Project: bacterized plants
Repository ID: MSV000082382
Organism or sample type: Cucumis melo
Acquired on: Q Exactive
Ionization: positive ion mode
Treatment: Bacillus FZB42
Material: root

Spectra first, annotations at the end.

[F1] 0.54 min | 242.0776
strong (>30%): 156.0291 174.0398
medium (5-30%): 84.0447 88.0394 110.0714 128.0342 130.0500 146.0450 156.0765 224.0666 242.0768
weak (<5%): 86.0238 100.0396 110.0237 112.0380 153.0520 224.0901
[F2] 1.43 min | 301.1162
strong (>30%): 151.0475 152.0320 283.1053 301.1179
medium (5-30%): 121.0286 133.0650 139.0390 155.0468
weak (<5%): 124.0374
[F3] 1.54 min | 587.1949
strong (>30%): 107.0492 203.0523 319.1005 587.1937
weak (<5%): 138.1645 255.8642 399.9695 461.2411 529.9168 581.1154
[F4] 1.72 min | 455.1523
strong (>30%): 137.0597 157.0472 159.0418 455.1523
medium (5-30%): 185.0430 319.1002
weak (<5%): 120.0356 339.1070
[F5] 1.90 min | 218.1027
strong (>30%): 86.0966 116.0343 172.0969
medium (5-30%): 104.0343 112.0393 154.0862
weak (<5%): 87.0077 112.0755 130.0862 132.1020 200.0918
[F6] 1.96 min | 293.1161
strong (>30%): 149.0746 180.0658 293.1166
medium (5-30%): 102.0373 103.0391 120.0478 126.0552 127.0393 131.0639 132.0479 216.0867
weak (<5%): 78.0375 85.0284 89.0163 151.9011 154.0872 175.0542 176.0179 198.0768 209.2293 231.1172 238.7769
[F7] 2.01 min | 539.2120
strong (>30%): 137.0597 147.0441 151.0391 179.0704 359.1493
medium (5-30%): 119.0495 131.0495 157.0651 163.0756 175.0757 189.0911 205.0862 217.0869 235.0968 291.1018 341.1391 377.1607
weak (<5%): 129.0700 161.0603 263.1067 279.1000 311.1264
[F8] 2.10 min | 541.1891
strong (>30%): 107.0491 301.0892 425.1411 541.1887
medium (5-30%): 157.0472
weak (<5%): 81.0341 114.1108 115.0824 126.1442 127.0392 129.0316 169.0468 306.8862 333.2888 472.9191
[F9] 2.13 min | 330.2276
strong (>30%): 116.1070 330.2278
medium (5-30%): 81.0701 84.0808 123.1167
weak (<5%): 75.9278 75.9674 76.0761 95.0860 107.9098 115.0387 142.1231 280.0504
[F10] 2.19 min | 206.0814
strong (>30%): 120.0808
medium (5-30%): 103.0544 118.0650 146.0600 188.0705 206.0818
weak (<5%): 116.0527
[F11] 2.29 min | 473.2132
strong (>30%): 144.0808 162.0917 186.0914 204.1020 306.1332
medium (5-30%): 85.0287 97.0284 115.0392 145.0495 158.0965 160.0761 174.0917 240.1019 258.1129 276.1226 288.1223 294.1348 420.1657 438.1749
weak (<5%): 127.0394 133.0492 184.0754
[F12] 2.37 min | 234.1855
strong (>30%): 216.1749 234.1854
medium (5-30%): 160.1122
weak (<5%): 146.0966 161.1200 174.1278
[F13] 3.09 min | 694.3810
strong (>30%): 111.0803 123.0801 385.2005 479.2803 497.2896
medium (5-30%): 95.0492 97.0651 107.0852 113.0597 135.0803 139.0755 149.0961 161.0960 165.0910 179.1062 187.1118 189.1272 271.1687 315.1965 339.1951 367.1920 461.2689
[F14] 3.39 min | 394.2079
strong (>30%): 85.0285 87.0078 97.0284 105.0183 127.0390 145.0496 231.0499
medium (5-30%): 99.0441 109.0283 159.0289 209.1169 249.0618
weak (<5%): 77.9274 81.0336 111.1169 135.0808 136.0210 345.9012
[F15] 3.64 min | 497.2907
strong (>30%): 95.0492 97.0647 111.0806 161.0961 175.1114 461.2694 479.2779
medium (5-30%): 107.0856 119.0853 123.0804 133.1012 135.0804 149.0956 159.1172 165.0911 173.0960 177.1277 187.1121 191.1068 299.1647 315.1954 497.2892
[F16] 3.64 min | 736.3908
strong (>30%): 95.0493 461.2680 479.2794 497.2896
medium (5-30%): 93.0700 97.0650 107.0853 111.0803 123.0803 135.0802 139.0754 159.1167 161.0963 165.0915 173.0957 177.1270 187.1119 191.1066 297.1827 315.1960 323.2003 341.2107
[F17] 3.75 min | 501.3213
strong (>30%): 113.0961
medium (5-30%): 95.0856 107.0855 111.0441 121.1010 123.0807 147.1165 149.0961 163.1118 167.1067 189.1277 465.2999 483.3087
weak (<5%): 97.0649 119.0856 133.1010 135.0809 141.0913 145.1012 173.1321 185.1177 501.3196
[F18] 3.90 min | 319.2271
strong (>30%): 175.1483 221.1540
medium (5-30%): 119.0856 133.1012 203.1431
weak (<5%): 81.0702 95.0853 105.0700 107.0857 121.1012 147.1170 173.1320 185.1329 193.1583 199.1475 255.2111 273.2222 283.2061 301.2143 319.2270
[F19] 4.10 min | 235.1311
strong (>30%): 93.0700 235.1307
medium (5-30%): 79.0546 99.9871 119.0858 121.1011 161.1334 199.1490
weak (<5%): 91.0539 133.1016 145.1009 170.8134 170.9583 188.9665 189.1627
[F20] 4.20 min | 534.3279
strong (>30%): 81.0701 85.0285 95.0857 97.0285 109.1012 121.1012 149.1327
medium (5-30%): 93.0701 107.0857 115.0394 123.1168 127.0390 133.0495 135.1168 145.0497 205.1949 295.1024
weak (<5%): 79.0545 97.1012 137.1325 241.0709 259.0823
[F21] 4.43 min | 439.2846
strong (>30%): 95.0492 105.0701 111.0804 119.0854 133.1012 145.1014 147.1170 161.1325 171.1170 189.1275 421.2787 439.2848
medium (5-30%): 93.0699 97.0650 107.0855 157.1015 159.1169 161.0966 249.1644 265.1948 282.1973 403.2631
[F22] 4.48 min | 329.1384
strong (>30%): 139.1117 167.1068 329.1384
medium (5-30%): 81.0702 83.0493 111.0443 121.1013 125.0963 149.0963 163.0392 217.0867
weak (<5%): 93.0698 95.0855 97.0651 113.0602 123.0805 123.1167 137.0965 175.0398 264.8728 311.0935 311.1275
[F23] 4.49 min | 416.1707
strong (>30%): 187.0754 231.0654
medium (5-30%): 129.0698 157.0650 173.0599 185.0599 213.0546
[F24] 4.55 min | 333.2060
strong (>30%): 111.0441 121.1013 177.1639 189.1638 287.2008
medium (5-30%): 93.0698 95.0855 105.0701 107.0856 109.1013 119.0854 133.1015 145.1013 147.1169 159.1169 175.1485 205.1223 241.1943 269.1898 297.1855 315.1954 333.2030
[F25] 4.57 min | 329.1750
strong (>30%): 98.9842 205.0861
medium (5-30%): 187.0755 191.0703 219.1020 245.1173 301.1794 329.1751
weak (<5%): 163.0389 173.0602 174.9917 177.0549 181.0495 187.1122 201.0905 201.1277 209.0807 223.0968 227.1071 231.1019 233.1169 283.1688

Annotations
F1 (242.0776): Ion C9H12N3O5+, likely [M+H]+ of C9H11N3O5; structure open. Likely class: Carboxylic acids and derivatives.
Peaks:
- 84.0447 C4H6NO+
- 88.0394 C3H6NO2+
- 110.0714 C5H8N3+
- 128.0342 C5H6NO3+
- 130.0500 C5H8NO3+
- 146.0450 C5H8NO4+ loss of C4H4N2O
- 156.0291 C6H6NO4+ loss of C3H6N2O
- 156.0765 C6H10N3O2+ loss of C3H2O3
- 174.0398 C6H8NO5+ loss of C3H4N2
- 224.0666 C9H10N3O4+ loss of H2O
- 242.0768 C9H12N3O5+ precursor
F2 (301.1162): Ion C14H18N2NaO4+, likely [M+Na]+ of C14H18N2O4; structure open. Likely class: Carboxylic acids and derivatives. Confidence 0.95.
Chance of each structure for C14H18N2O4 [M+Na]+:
- 9% NC(=O)CCC(NCC=Cc1ccc(O)cc1)C(=O)O (in silico)
- 4% NC(CCC(=O)NC1c2ccccc2CC1O)C(=O)O (in silico)
- 87% something else
Peaks:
- 121.0286 C7H5O2+
- 124.0374 C4H7NNaO2+
- 133.0650 C9H9O+
- 139.0390 C7H7O3+
- 151.0475 C5H8N2NaO2+
- 152.0320 C5H7NNaO3+
- 155.0468 C9H8NaO+
- 283.1053 C14H16N2NaO3+ loss of H2O
- 301.1179 C14H18N2NaO4+ precursor
F3 (587.1949): Ion C24H36NaO15+, likely [M+Na]+ of C24H36O15; structure open. Likely class: Fatty Acyls. Confidence 0.96.
Chance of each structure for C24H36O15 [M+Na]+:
- 45% CC(C)(OC1OC(CO)C(O)C(O)C1O)C(O)C(=O)OCc1ccc(OC2OC(CO)C(O)C(O)C2O)cc1
- 3% CC(C)(O)C(OC1OC(CO)C(O)C(O)C1O)C(=O)OCc1ccc(OC2OC(CO)C(O)C(O)C2O)cc1 (in silico)
- 52% something else
Peaks:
- 107.0492 C7H7O+
- 203.0523 C6H12NaO6+
- 319.1005 C11H20NaO9+
- 587.1937 C24H36NaO15+ precursor
F4 (455.1523): Ion C19H28NaO11+, likely [M+Na]+ of C19H28O11; structure open. Confidence 0.99.
Peaks:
- 137.0597 C8H9O2+
- 157.0472 C5H10NaO4+
- 159.0418 C8H8NaO2+
- 185.0430 C6H10NaO5+
- 319.1002 C11H20NaO9+
- 339.1070 C16H19O8+
- 455.1523 C19H28NaO11+ precursor
F5 (218.1027): Ion C9H16NO5+, likely [M+H]+ of C9H15NO5; structure open. Likely class: Carboxylic acids and derivatives. Confidence 1.00.
Chance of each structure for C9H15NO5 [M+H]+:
- 20% 2-[(2-carboxyacetyl)amino]-4-methylpentanoic acid, CC(C)CC(NC(=O)CC(=O)O)C(=O)O (in silico)
- 80% something else
Peaks:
- 86.0966 C5H12N+
- 87.0077 C3H3O3+
- 104.0343 C3H6NO3+
- 112.0393 C5H6NO2+
- 116.0343 C4H6NO3+
- 154.0862 C8H12NO2+ loss of CH2O2 + H2O
- 172.0969 C8H14NO3+ loss of CH2O2
F6 (293.1161): The ion is C11H21N2O5S+. Confidence 0.91.
Peaks:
- 78.0375 C2H8NS+
- 85.0284 C4H5O2+
- 102.0373 C4H8NS+
- 103.0391 C4H7O3+
- 120.0478 C4H10NOS+
- 126.0552 C6H8NO2+
- 127.0393 C6H7O3+
- 131.0639 C5H11N2S+
- 132.0479 C5H10NOS+
- 149.0746 C5H13N2OS+
- 180.0658 C9H10NO3+
- 198.0768 C9H12NO4+ loss of C2H9NOS
- 216.0867 C9H14NO5+ loss of C2H7NS
- 231.1172 C10H19N2O2S+ loss of CH2O3
- 293.1166 C11H21N2O5S+ precursor
F7 (539.2120): Ion C26H35O12+, likely [M+H]+ of C26H34O12; structure open. Likely class: Lignan glycosides. Confidence 0.99.
Peaks:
- 119.0495 C8H7O+
- 131.0495 C9H7O+
- 137.0597 C8H9O2+
- 147.0441 C9H7O2+
- 151.0391 C8H7O3+
- 157.0651 C11H9O+
- 163.0756 C10H11O2+
- 175.0757 C11H11O2+
- 179.0704 C10H11O3+
- 189.0911 C12H13O2+
- 205.0862 C12H13O3+
- 217.0869 C13H13O3+
- 235.0968 C13H15O4+
- 291.1018 C19H15O3+
- 341.1391 C20H21O5+
- 359.1493 C20H23O6+
- 377.1607 C20H25O7+
F8 (541.1891): Ion C23H34NaO13+, likely [M+Na]+ of C23H34O13; structure open.
Peaks:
- 107.0491 C7H7O+
- 127.0392 C6H7O3+
- 129.0316 C7H6NaO+
- 157.0472 C5H10NaO4+
- 301.0892 C11H18NaO8+
- 425.1411 C18H26NaO10+
- 541.1887 C23H34NaO13+ precursor
F9 (330.2276): Ion C17H32NO5+, likely [M+H]+ of C17H31NO5; structure open. Likely class: Fatty Acyls. Confidence 0.97.
Chance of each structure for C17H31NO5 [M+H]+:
- 9% COCCN1C(C)(C)CC(OC(=O)CCCC(=O)O)CC1(C)C (in silico)
- 6% COCCN1C(C)(C)CC(OC(=O)CCC(=O)OC)CC1(C)C (in silico)
- 85% something else
Peaks:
- 76.0761 C3H10NO+
- 81.0701 C6H9+
- 84.0808 C5H10N+
- 115.0387 C5H7O3+
- 116.1070 C6H14NO+
- 123.1167 C9H15+
- 142.1231 C8H16NO+
- 330.2278 C17H32NO5+ precursor
F10 (206.0814): The ion is C11H12NO3+. May be an in-source fragment. Confidence 1.00.
Peaks:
- 103.0544 C8H7+
- 118.0650 C8H8N+ loss of C3H4O3
- 120.0808 C8H10N+ loss of C3H2O3
- 146.0600 C9H8NO+ loss of C2H4O2
- 188.0705 C11H10NO2+ loss of H2O
- 206.0818 C11H12NO3+ precursor
F11 (473.2132): Ion C21H33N2O10+, likely [M+NH4]+ of C21H29NO10; structure open. Confidence 0.97.
Peaks:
- 85.0287 C4H5O2+
- 97.0284 C5H5O2+
- 115.0392 C5H7O3+
- 127.0394 C6H7O3+
- 133.0492 C5H9O4+
- 144.0808 C10H10N+
- 145.0495 C6H9O4+
- 158.0965 C11H12N+
- 160.0761 C10H10NO+
- 162.0917 C10H12NO+
- 174.0917 C11H12NO+
- 184.0754 C12H10NO+
- 186.0914 C12H12NO+
- 204.1020 C12H14NO2+
- 240.1019 C15H14NO2+
- 258.1129 C15H16NO3+
- 276.1226 C15H18NO4+
- 294.1348 C15H20NO5+
- 306.1332 C16H20NO5+
- 420.1657 C21H26NO8+ loss of 2 H2O + NH3
- 438.1749 C21H28NO9+ loss of H2O + NH3
F12 (234.1855): Ion C15H24NO+, likely [M+H]+ of C15H23NO; structure open.
Chance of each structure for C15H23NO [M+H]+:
- 10% Cananodine, Cc1ccc2c(n1)CC(C(C)(C)O)CCC2C
- 90% something else
Peaks:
- 160.1122 C11H14N+ loss of C4H10O
- 216.1749 C15H22N+ loss of H2O
- 234.1854 C15H24NO+ precursor
F13 (694.3810): Formula C36H52O12, ion [M+NH4]+. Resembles Cucurbitacine I glucoside (CC(C)(O)C=CC(=O)C(C)(O)C1C(O)CC2(C)C3CC=C4C(C=C(OC5OC(CO)C(O)C(O)C5O)C(=O)C4(C)C)C3(C)C(=O)CC12C) but not peak for peak; possibly an isomer. Class: Lipids and lipid-like molecules > Steroids and steroid derivatives.
Peaks:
- 111.0803 C7H11O+
- 113.0597 C6H9O2+
- 139.0755 C8H11O2+
- 165.0910 C10H13O2+
- 315.1965 C20H27O3+
- 339.1951 C22H27O3+
- 367.1920 C23H27O4+
- 385.2005 C23H29O5+
- 497.2896 C30H41O6+
F14 (394.2079): Ion C17H32NO9+, likely [M+NH4]+ of C17H28O9; structure open. Confidence 1.00.
Peaks:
- 81.0336 C5H5O+
- 85.0285 C4H5O2+
- 87.0078 C3H3O3+
- 97.0284 C5H5O2+
- 99.0441 C5H7O2+
- 105.0183 C3H5O4+
- 109.0283 C6H5O2+
- 127.0390 C6H7O3+
- 135.0808 C9H11O+
- 145.0496 C6H9O4+
- 159.0289 C6H7O5+
- 209.1169 C12H17O3+
- 249.0618 C9H13O8+
F15 (497.2907): The ion is C30H41O6+. Likely class: Steroids and steroid derivatives. Confidence 1.00.
Peaks:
- 95.0492 C6H7O+
- 97.0647 C6H9O+
- 107.0856 C8H11+
- 111.0806 C7H11O+
- 119.0853 C9H11+
- 123.0804 C8H11O+
- 133.1012 C10H13+
- 135.0804 C9H11O+
- 149.0956 C10H13O+
- 159.1172 C12H15+
- 161.0961 C11H13O+
- 165.0911 C10H13O2+
- 173.0960 C12H13O+
- 175.1114 C12H15O+
- 177.1277 C12H17O+
- 187.1121 C13H15O+
- 191.1068 C12H15O2+
- 299.1647 C19H23O3+
- 315.1954 C20H27O3+
- 461.2694 C30H37O4+ loss of 2 H2O
- 479.2779 C30H39O5+ loss of H2O
- 497.2892 C30H41O6+ precursor
F16 (736.3908): C38H54O13, [M+NH4]+: CC(=O)OC(C)(C)C=CC(=O)C(C)(O)C1C(O)CC2(C)C3CC=C4C(C=C(OC5OC(CO)C(O)C(O)C5O)C(=O)C4(C)C)C3(C)C(=O)CC12C or an isomer (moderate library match). The spectrum does not separate it from CC(=O)OC(C)(C)C=CC(=O)C(C)(O)C1C(O)CC2(C)C3CC=C4C(=CC(OC5OC(CO)C(O)C(O)C5O)C(=O)C4(C)C)C3(C)C(=O)CC12C. Class: Lipids and lipid-like molecules / Steroids and steroid derivatives.
Peaks:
- 93.0700 C7H9+
- 95.0493 C6H7O+
- 97.0650 C6H9O+
- 107.0853 C8H11+
- 111.0803 C7H11O+
- 123.0803 C8H11O+
- 135.0802 C9H11O+
- 159.1167 C12H15+
- 161.0963 C11H13O+
- 173.0957 C12H13O+
- 177.1270 C12H17O+
- 187.1119 C13H15O+
- 191.1066 C12H15O2+
- 341.2107 C22H29O3+
- 479.2794 C30H39O5+
- 497.2896 C30H41O6+
F17 (501.3213): The ion is C30H45O6+. Likely class: Steroids and steroid derivatives.
Peaks:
- 95.0856 C7H11+
- 107.0855 C8H11+
- 111.0441 C6H7O2+
- 113.0961 C7H13O+
- 121.1010 C9H13+
- 123.0807 C8H11O+
- 133.1010 C10H13+
- 135.0809 C9H11O+
- 145.1012 C11H13+
- 147.1165 C11H15+
- 149.0961 C10H13O+
- 163.1118 C11H15O+
- 167.1067 C10H15O2+
- 173.1321 C13H17+
- 189.1277 C13H17O+
- 465.2999 C30H41O4+ loss of 2 H2O
- 483.3087 C30H43O5+ loss of H2O
- 501.3196 C30H45O6+ precursor
F18 (319.2271): The ion is C20H31O3+. Confidence 0.99.
Peaks:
- 119.0856 C9H11+
- 133.1012 C10H13+
- 175.1483 C13H19+
- 203.1431 C14H19O+
- 221.1540 C14H21O2+ loss of C6H10O
- 319.2270 C20H31O3+ precursor
F19 (235.1311): The ion is C12H20NaO3+. This ion alone may not settle the call. Confidence 0.94.
Peaks:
- 79.0546 C6H7+
- 91.0539 C7H7+
- 93.0700 C7H9+
- 119.0858 C9H11+
- 121.1011 C9H13+
- 133.1016 C10H13+
- 145.1009 C11H13+ loss of CH7NaO3
- 161.1334 C12H17+ loss of H3NaO3
- 235.1307 C12H20NaO3+ precursor
F20 (534.3279): Ion C26H48NO10+, likely [M+NH4]+ of C26H44O10; structure open. Likely class: Prenol lipids.
Chance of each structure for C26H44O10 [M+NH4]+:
- 8% CC1CCC(C(C)(C)OC2OC(COC3OCC(O)C(O)C3O)C(O)C(O)C2O)CC2=C1CCC2C
- 4% C=CC(C)(CCC=C(C)CCC=C(C)C)OC1OC(COC2OCC(O)C(O)C2O)C(O)C(O)C1O (in silico)
- 88% something else
Peaks:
- 79.0545 C6H7+
- 81.0701 C6H9+
- 85.0285 C4H5O2+
- 93.0701 C7H9+
- 95.0857 C7H11+
- 97.0285 C5H5O2+
- 107.0857 C8H11+
- 109.1012 C8H13+
- 115.0394 C5H7O3+
- 121.1012 C9H13+
- 123.1168 C9H15+
- 127.0390 C6H7O3+
- 133.0495 C5H9O4+
- 135.1168 C10H15+
- 145.0497 C6H9O4+
- 149.1327 C11H17+
- 205.1949 C15H25+
- 259.0823 C11H15O7+
- 295.1024 C11H19O9+
F21 (439.2846): The ion is C28H39O4+. Likely class: Steroids and steroid derivatives. Confidence 0.98.
Peaks:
- 93.0699 C7H9+
- 95.0492 C6H7O+
- 97.0650 C6H9O+
- 105.0701 C8H9+
- 107.0855 C8H11+
- 111.0804 C7H11O+
- 119.0854 C9H11+
- 133.1012 C10H13+
- 145.1014 C11H13+
- 147.1170 C11H15+
- 157.1015 C12H13+
- 159.1169 C12H15+
- 161.0966 C11H13O+
- 161.1325 C12H17+
- 171.1170 C13H15+
- 189.1275 C13H17O+
- 249.1644 C19H21+
- 265.1948 C20H25+
- 282.1973 C20H26O+•
- 403.2631 C28H35O2+ loss of 2 H2O
- 439.2848 C28H39O4+ precursor
F22 (329.1384): The ion is C19H21O5+. Likely class: Coumarins and derivatives. Confidence 1.00.
Peaks:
- 81.0702 C6H9+
- 83.0493 C5H7O+
- 111.0443 C6H7O2+
- 113.0602 C6H9O2+
- 121.1013 C9H13+
- 123.0805 C8H11O+
- 125.0963 C8H13O+
- 139.1117 C9H15O+
- 149.0963 C10H13O+
- 163.0392 C9H7O3+
- 167.1068 C10H15O2+
- 175.0398 C10H7O3+
- 217.0867 C13H13O3+
- 329.1384 C19H21O5+ precursor
F23 (416.1707): [M+NH4]+, C22H22O7, COc1cc(C2c3cc4c(cc3CC3COC(=O)C32)OCO4)cc(OC)c1OC, Deoxypodophyllotoxin [level 2]. Belongs to Lignan lactones.
Peaks:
- 129.0698 C10H9+
- 157.0650 C11H9O+
- 173.0599 C11H9O2+
- 185.0599 C12H9O2+
- 187.0754 C12H11O2+
- 231.0654 C13H11O4+
F24 (333.2060): Ion C20H29O4+, likely [M+H]+ of C20H28O4; structure open.
Peaks:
- 93.0698 C7H9+
- 95.0855 C7H11+
- 105.0701 C8H9+
- 107.0856 C8H11+
- 109.1013 C8H13+
- 111.0441 C6H7O2+
- 119.0854 C9H11+
- 121.1013 C9H13+
- 133.1015 C10H13+
- 145.1013 C11H13+
- 147.1169 C11H15+
- 159.1169 C12H15+
- 175.1485 C13H19+
- 177.1639 C13H21+
- 189.1638 C14H21+
- 205.1223 C13H17O2+
- 241.1943 C18H25+ loss of C2H4O4
- 269.1898 C19H25O+ loss of CH2O2 + H2O
- 287.2008 C19H27O2+ loss of CH2O2
- 297.1855 C20H25O2+ loss of 2 H2O
- 315.1954 C20H27O3+ loss of H2O
- 333.2030 C20H29O4+ precursor
F25 (329.1750): The ion is C20H25O4+.
Peaks:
- 187.0755 C12H11O2+
- 191.0703 C11H11O3+
- 205.0861 C12H13O3+
- 219.1020 C13H15O3+
- 233.1169 C14H17O3+ loss of C6H8O
- 245.1173 C15H17O3+ loss of C5H8O
- 301.1794 C19H25O3+ loss of CO
- 329.1751 C20H25O4+ precursor
